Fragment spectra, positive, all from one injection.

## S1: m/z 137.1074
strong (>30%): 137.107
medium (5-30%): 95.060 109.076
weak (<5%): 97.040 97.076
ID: Likely formula C8H12N2 ([M+H]+, ion C8H13N2+). Estimated probability 0.92. RT = 5.7 min.
Peak assignments: 95.060 = C5H7N2+ (C3H6 lost); 97.076 = C5H9N2+ (C3H4 lost); 109.076 = C6H9N2+ (C2H4 lost); 137.107 = C8H13N2+ precursor
Chance of each structure for C8H12N2 [M+H]+: 10% 2-cyclobutyl-1-methylimidazole, Cn1ccnc1C1CCC1; 6% 2-Methyl-3-propylpyrazine, CCCc1nccnc1C; 5% 2-Methyl-5-propylpyrazine, CCCc1cnc(C)cn1; 79% not listed

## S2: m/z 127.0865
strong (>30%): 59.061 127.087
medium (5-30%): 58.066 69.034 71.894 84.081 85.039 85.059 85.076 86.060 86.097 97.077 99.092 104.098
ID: The ion is C6H11N2O+. Estimated probability 1.00. RT = 5.7 min.
Peak assignments: 58.066 = C3H8N+ (C3H3NO lost); 59.061 = C2H7N2+ (C4H4O lost); 69.034 = C4H5O+ (C2H6N2 lost); 84.081 = C5H10N+ (HNCO lost); 85.039 = C3H5N2O+ (C3H6 lost); 85.076 = C4H9N2+ (C2H2O lost); 86.060 = C4H8NO+ (C2H3N lost); 97.077 = C5H9N2+ (CH2O lost); 99.092 = C5H11N2+ (CO lost); 127.087 = C6H11N2O+ precursor

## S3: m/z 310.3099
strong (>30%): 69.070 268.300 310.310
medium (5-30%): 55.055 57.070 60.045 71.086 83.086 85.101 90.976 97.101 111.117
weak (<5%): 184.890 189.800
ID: The ion is C20H40NO+. Estimated probability 1.00. RT = 5.9 min.
Peak assignments: 55.055 = C4H7+; 57.070 = C4H9+; 60.045 = C2H6NO+; 69.070 = C5H9+; 71.086 = C5H11+; 83.086 = C6H11+; 85.101 = C6H13+; 97.101 = C7H13+; 111.117 = C8H15+; 268.300 = C18H38N+ (C2H2O lost); 310.310 = C20H40NO+ precursor
Chance of each structure for C20H39NO [M+H]+: 30% N-[(Z)-octadec-9-enyl]acetamide, CCCCCCCCC=CCCCCCCCCNC(C)=O; 70% not listed

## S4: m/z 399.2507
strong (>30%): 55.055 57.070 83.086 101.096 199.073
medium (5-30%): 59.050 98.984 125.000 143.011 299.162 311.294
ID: Tri(butoxyethyl)phosphate, CCCCOCCOP(=O)(OCCOCCCC)OCCOCCCC or a close isomer (C18H39O7P, [M+H]+). Class: Organic phosphoric acids and derivatives. Estimated probability 0.96. RT = 2.6 min.
Peak assignments: 55.055 = C4H7+; 57.070 = C4H9+; 59.050 = C3H7O+; 83.086 = C6H11+; 98.984 = H4O4P+; 101.096 = C6H13O+; 125.000 = C2H6O4P+; 143.011 = C2H8O5P+; 199.073 = C6H16O5P+; 299.162 = C12H28O6P+
Chance of each structure for C18H39O7P [M+H]+: 48% Tri(butoxyethyl)phosphate, CCCCOCCOP(=O)(OCCOCCCC)OCCOCCCC; 52% not listed

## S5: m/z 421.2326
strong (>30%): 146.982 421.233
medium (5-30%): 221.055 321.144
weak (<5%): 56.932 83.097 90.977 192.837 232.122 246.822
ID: Likely formula C18H39O7P ([M+Na]+, ion C18H39NaO7P+). Class: Organic phosphoric acids and derivatives. Estimated probability 0.96. RT = 2.6 min.
Peak assignments: 146.982 = C2H5NaO4P+; 221.055 = C6H15NaO5P+; 321.144 = C12H27NaO6P+; 421.233 = C18H39NaO7P+ precursor

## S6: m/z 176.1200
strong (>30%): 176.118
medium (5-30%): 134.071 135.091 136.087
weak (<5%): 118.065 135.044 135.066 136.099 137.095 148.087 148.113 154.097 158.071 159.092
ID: The ion is C10H14N3+. Estimated probability 0.92. RT = 5.8 min.
Peak assignments: 118.065 = C8H8N+ (C2H6N2 lost); 134.071 = C7H8N3+ (C3H6 lost); 135.091 = C8H11N2+ (C2H3N lost); 136.087 = C7H10N3+ (C3H4 lost); 136.099 = C8H12N2+•; 137.095 = C7H11N3+•; 148.087 = C8H10N3+ (C2H4 lost); 159.092 = C10H11N2+ (NH3 lost); 176.118 = C10H14N3+ precursor

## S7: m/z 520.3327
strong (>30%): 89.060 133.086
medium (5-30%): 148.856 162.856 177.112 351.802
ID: undecaethylene glycol, OCCOCCOCCOCCOCCOCCOCCOCCOCCOCCOCCO or a close isomer (C22H46O12, [M+NH4]+). Class: Organooxygen compounds. Estimated probability 0.95. RT = 10.0 min.
Peak assignments: 89.060 = C4H9O2+; 133.086 = C6H13O3+; 177.112 = C8H17O4+
Chance of each structure for C22H46O12 [M+NH4]+: 47% undecaethylene glycol, OCCOCCOCCOCCOCCOCCOCCOCCOCCOCCOCCO; 53% not listed

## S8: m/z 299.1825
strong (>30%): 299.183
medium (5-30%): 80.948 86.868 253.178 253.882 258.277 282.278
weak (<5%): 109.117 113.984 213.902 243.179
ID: No annotation. RT = 10.5 min

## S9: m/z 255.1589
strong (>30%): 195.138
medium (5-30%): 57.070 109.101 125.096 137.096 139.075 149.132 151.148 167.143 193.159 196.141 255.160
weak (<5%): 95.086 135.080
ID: Likely formula C14H22O4 ([M+H]+, ion C14H23O4+). Estimated probability 0.91. RT = 10.3 min.
Peak assignments: 57.070 = C4H9+; 95.086 = C7H11+; 109.101 = C8H13+; 125.096 = C8H13O+; 135.080 = C9H11O+; 137.096 = C9H13O+; 139.075 = C8H11O2+; 149.132 = C11H17+; 151.148 = C11H19+; 167.143 = C11H19O+ (C3H4O3 lost); 193.159 = C13H21O+ (CH2O3 lost); 195.138 = C12H19O2+ (C2H4O2 lost); 255.160 = C14H23O4+ precursor

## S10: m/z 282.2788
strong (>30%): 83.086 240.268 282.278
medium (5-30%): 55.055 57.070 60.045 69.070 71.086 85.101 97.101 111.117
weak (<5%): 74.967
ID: The ion is C18H36NO+. Estimated probability 1.00. RT = 5.8 min.
Peak assignments: 55.055 = C4H7+; 57.070 = C4H9+; 60.045 = C2H6NO+; 69.070 = C5H9+; 71.086 = C5H11+; 83.086 = C6H11+; 85.101 = C6H13+; 97.101 = C7H13+; 111.117 = C8H15+; 240.268 = C16H34N+ (C2H2O lost); 282.278 = C18H36NO+ precursor

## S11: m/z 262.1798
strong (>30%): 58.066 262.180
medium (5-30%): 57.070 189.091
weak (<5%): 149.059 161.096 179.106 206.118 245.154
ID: The ion is C16H24NO2+. Estimated probability 1.00. RT = 5.8 min.
Peak assignments: 57.070 = C4H9+; 58.066 = C3H8N+; 149.059 = C9H9O2+; 161.096 = C11H13O+; 179.106 = C11H15O2+ (C5H9N lost); 189.091 = C12H13O2+ (C4H11N lost); 206.118 = C12H16NO2+ (C4H8 lost); 245.154 = C16H21O2+ (NH3 lost); 262.180 = C16H24NO2+ precursor

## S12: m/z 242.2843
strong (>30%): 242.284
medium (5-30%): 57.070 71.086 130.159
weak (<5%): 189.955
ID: The ion is C16H36N+. Class: Organonitrogen compounds. Estimated probability 1.00. RT = 2.3 min.
Peak assignments: 57.070 = C4H9+; 71.086 = C5H11+; 130.159 = C8H20N+; 242.284 = C16H36N+ precursor

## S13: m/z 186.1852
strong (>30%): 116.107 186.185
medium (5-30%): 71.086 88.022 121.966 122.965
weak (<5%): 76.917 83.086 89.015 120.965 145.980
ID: Likely formula C11H23NO ([M+H]+, ion C11H24NO+). Estimated probability 0.98. RT = 10.5 min.
Peak assignments: 71.086 = C5H11+; 83.086 = C6H11+; 116.107 = C6H14NO+ (C5H10 lost); 186.185 = C11H24NO+ precursor
Chance of each structure for C11H23NO [M+H]+: 10% CCC(C)CNC(=O)C(C)C(C)C (in silico); 6% N-[(2S)-2-methylbutyl]hexanamide, CCCCCC(=O)NCC(C)CC; 6% 3-methyl-N-(2-methylbutyl)pentanamide, CCC(C)CNC(=O)CC(C)CC; 4% N-pentylhexanamide, CCCCCNC(=O)CCCCC; 74% not listed

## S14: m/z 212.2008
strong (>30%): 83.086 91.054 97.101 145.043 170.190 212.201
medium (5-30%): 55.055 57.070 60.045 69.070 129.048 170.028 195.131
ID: The ion is C13H26NO+. Estimated probability 1.00. RT = 5.7 min.
Peak assignments: 55.055 = C4H7+; 57.070 = C4H9+; 60.045 = C2H6NO+; 69.070 = C5H9+; 83.086 = C6H11+; 91.054 = C7H7+; 97.101 = C7H13+; 170.190 = C11H24N+ (C2H2O lost); 212.201 = C13H26NO+ precursor

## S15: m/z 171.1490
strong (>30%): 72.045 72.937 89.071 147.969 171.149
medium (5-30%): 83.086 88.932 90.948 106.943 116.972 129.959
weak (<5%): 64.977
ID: Likely formula C9H18N2O ([M+H]+, ion C9H19N2O+). Estimated probability 0.97. RT = 3.3 min.
Peak assignments: 72.045 = C3H6NO+ (C6H13N lost); 83.086 = C6H11+ (C3H8N2O lost); 89.071 = C3H9N2O+ (C6H10 lost); 171.149 = C9H19N2O+ precursor
Chance of each structure for C9H18N2O [M+H]+: 34% 3-Cyclohexyl-1,1-dimethylurea, CN(C)C(=O)NC1CCCCC1; 66% not listed

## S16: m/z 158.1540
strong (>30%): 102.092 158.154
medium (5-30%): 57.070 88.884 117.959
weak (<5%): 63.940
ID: Likely formula C9H19NO ([M+H]+, ion C9H20NO+). Estimated probability 0.92. RT = 2.8 min.
Peak assignments: 57.070 = C4H9+; 102.092 = C5H12NO+ (C4H8 lost); 158.154 = C9H20NO+ precursor
Chance of each structure for C9H19NO [M+H]+: 46% N,N-dibutylformamide, CCCCN(C=O)CCCC; 5% N-tert-butyl-2,2-dimethylpropanamide, CC(C)(C)NC(=O)C(C)(C)C; 49% not listed

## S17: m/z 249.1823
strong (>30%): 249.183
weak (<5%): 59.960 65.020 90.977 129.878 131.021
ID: Not annotated. RT = 10.4 min

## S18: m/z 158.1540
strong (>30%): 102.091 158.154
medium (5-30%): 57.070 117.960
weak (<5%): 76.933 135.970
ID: Likely formula C9H19NO ([M+H]+, ion C9H20NO+). Estimated probability 0.97. RT = 2.3 min.
Peak assignments: 57.070 = C4H9+; 102.091 = C5H12NO+ (C4H8 lost); 158.154 = C9H20NO+ precursor

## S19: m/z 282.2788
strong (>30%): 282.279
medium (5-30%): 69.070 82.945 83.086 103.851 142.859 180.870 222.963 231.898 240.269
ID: Likely formula C18H35NO ([M+H]+, ion C18H36NO+). Estimated probability 0.95. RT = 10.4 min.
Peak assignments: 69.070 = C5H9+; 83.086 = C6H11+; 240.269 = C16H34N+ (C2H2O lost); 282.279 = C18H36NO+ precursor

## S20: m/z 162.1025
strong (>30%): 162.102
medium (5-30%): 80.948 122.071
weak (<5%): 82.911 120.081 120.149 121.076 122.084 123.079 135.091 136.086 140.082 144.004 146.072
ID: The ion is C9H12N3+. Estimated probability 1.00. RT = 5.8 min.
Peak assignments: 120.081 = C8H10N+ (CH2N2 lost); 121.076 = C7H9N2+ (C2H3N lost); 122.071 = C6H8N3+ (C3H4 lost); 122.084 = C7H10N2+•; 123.079 = C6H9N3+•; 135.091 = C8H11N2+ (HCN lost); 136.086 = C7H10N3+ (C2H2 lost); 146.072 = C8H8N3+ (CH4 lost); 162.102 = C9H12N3+ precursor

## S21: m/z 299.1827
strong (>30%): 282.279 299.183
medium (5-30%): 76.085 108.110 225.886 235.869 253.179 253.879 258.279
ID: Unassigned. RT = 2.5 min

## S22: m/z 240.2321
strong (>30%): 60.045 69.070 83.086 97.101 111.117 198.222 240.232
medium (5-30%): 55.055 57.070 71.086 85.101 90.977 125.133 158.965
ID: The ion is C15H30NO+. Estimated probability 1.00. RT = 5.8 min.
Peak assignments: 55.055 = C4H7+; 57.070 = C4H9+; 60.045 = C2H6NO+; 69.070 = C5H9+; 71.086 = C5H11+; 83.086 = C6H11+; 85.101 = C6H13+; 97.101 = C7H13+; 111.117 = C8H15+; 125.133 = C9H17+; 198.222 = C13H28N+ (C2H2O lost); 240.232 = C15H30NO+ precursor

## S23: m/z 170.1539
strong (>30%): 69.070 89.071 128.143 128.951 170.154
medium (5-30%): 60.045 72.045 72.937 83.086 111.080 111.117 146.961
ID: The ion is C10H20NO+. Estimated probability 1.00. RT = 5.8 min.
Peak assignments: 60.045 = C2H6NO+; 69.070 = C5H9+; 72.045 = C3H6NO+ (C7H14 lost); 83.086 = C6H11+ (C4H9NO lost); 111.080 = C7H11O+ (C3H9N lost); 111.117 = C8H15+ (C2H5NO lost); 128.143 = C8H18N+ (C2H2O lost); 170.154 = C10H20NO+ precursor

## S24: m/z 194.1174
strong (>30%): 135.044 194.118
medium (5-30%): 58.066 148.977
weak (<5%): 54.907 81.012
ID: Likely formula C11H15NO2 ([M+H]+, ion C11H16NO2+). Estimated probability 0.93. RT = 4.6 min.
Peak assignments: 58.066 = C3H8N+; 135.044 = C8H7O2+ (C3H9N lost); 194.118 = C11H16NO2+ precursor
Chance of each structure for C11H15NO2 [M+H]+: 12% 1,3-Benzodioxolylbutanamine, CCC(N)Cc1ccc2c(c1)OCO2; 7% CNC(C)Cc1cccc(C(=O)O)c1 (in silico); 81% not listed

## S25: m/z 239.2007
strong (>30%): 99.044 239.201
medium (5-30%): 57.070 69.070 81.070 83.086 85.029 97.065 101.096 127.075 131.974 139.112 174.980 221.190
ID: The ion is C15H27O2+. Estimated probability 1.00. RT = 2.6 min.
Peak assignments: 57.070 = C4H9+; 69.070 = C5H9+; 81.070 = C6H9+; 83.086 = C6H11+; 85.029 = C4H5O2+; 97.065 = C6H9O+; 99.044 = C5H7O2+; 101.096 = C6H13O+; 127.075 = C7H11O2+; 139.112 = C9H15O+; 221.190 = C15H25O+ (H2O lost); 239.201 = C15H27O2+ precursor

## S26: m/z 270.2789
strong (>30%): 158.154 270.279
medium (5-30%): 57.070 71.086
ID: Likely formula C17H35NO ([M+H]+, ion C17H36NO+). Estimated probability 0.97. RT = 2.8 min.
Peak assignments: 57.070 = C4H9+; 71.086 = C5H11+; 158.154 = C9H20NO+; 270.279 = C17H36NO+ precursor
Chance of each structure for C17H35NO [M+H]+: 15% N,N-bis(2-ethylhexyl)formamide, CCCCC(CC)CN(C=O)CC(CC)CCCC; 6% N,N-dioctylformamide, CCCCCCCCN(C=O)CCCCCCCC; 4% N-octylnonanamide, CCCCCCCCNC(=O)CCCCCCCC; 75% not listed

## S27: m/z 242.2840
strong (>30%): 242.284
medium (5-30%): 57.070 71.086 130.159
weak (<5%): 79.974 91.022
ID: The ion is C16H36N+. Class: Organonitrogen compounds. Estimated probability 1.00. RT = 10.4 min.
Peak assignments: 57.070 = C4H9+; 71.086 = C5H11+; 130.159 = C8H20N+; 242.284 = C16H36N+ precursor

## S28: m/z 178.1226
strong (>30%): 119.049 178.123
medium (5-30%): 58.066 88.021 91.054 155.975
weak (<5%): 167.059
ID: The ion is C11H16NO+. Estimated probability 1.00. RT = 9.7 min.
Peak assignments: 58.066 = C3H8N+; 91.054 = C7H7+ (C4H9NO lost); 119.049 = C8H7O+ (C3H9N lost); 178.123 = C11H16NO+ precursor
Chance of each structure for C11H16NO [M]+: 18% (3-formylphenyl)methyl-trimethylazanium, C[N+](C)(C)Cc1cccc(C=O)c1; 18% (2-formylphenyl)methyl-trimethylazanium, C[N+](C)(C)Cc1ccccc1C=O; 16% trimethyl(phenacyl)azanium, C[N+](C)(C)CC(=O)c1ccccc1; 4% (4-formylphenyl)methyl-trimethylazanium, C[N+](C)(C)Cc1ccc(C=O)cc1; 44% not listed

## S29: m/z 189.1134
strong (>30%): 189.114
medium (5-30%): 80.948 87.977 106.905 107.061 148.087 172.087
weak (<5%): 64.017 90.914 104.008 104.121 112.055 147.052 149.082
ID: The ion is C10H13N4+. Estimated probability 1.00. RT = 5.7 min.
Peak assignments: 107.061 = C6H7N2+ (C4H6N2 lost); 148.087 = C8H10N3+ (C2H3N lost); 149.082 = C7H9N4+ (C3H4 lost); 172.087 = C10H10N3+ (NH3 lost); 189.114 = C10H13N4+ precursor

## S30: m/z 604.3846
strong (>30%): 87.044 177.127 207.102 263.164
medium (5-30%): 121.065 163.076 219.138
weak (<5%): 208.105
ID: Cc1cc(CCC(=O)OCCOCCOCCOC(=O)CCc2cc(C)c(O)c(C(C)(C)C)c2)cc(C(C)(C)C)c1O or a close isomer (C34H50O8, [M+NH4]+). Class: Benzene and substituted derivatives. Estimated probability 0.94. RT = 2.6 min.
Peak assignments: 87.044 = C4H7O2+; 121.065 = C8H9O+; 163.076 = C10H11O2+; 177.127 = C12H17O+; 207.102 = C12H15O3+; 219.138 = C14H19O2+; 263.164 = C16H23O3+
Chance of each structure for C34H50O8 [M+NH4]+: 43% Cc1cc(CCC(=O)OCCOCCOCCOC(=O)CCc2cc(C)c(O)c(C(C)(C)C)c2)cc(C(C)(C)C)c1O; 57% not listed

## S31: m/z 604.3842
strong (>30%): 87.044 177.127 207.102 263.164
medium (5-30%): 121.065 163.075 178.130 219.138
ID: Cc1cc(CCC(=O)OCCOCCOCCOC(=O)CCc2cc(C)c(O)c(C(C)(C)C)c2)cc(C(C)(C)C)c1O or a close isomer (C34H50O8, [M+NH4]+). Class: Benzene and substituted derivatives. Estimated probability 0.94. RT = 10.6 min.
Peak assignments: 87.044 = C4H7O2+; 121.065 = C8H9O+; 163.075 = C10H11O2+; 177.127 = C12H17O+; 207.102 = C12H15O3+; 219.138 = C14H19O2+; 263.164 = C16H23O3+
Chance of each structure for C34H50O8 [M+NH4]+: 43% Cc1cc(CCC(=O)OCCOCCOCCOC(=O)CCc2cc(C)c(O)c(C(C)(C)C)c2)cc(C(C)(C)C)c1O; 57% not listed

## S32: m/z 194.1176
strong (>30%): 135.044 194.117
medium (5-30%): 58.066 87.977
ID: Likely formula C11H15NO2 ([M+H]+, ion C11H16NO2+). Estimated probability 0.92. RT = 5.1 min.
Peak assignments: 58.066 = C3H8N+; 135.044 = C8H7O2+ (C3H9N lost); 194.117 = C11H16NO2+ precursor
Chance of each structure for C11H15NO2 [M+H]+: 25% 1,3-Benzodioxolylbutanamine, CCC(N)Cc1ccc2c(c1)OCO2; 6% 3-[[ethyl(methyl)amino]methyl]benzoic acid, CCN(C)Cc1cccc(C(=O)O)c1; 3% CNC(C)Cc1cccc(C(=O)O)c1 (in silico); 66% not listed

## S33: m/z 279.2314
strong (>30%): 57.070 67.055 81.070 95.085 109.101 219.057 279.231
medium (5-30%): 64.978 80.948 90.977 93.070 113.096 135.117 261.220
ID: The ion is C18H31O2+. Estimated probability 1.00. RT = 10.3 min.
Peak assignments: 57.070 = C4H9+; 67.055 = C5H7+; 81.070 = C6H9+; 93.070 = C7H9+; 95.085 = C7H11+; 109.101 = C8H13+; 113.096 = C7H13O+; 135.117 = C10H15+; 261.220 = C18H29O+ (H2O lost); 279.231 = C18H31O2+ precursor

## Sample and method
Mass spectrometer: Q Exactive
Study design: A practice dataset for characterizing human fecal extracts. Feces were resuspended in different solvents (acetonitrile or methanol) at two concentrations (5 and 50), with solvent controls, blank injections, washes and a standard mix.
Run type: blank
Project: Fecal characterization test dataset
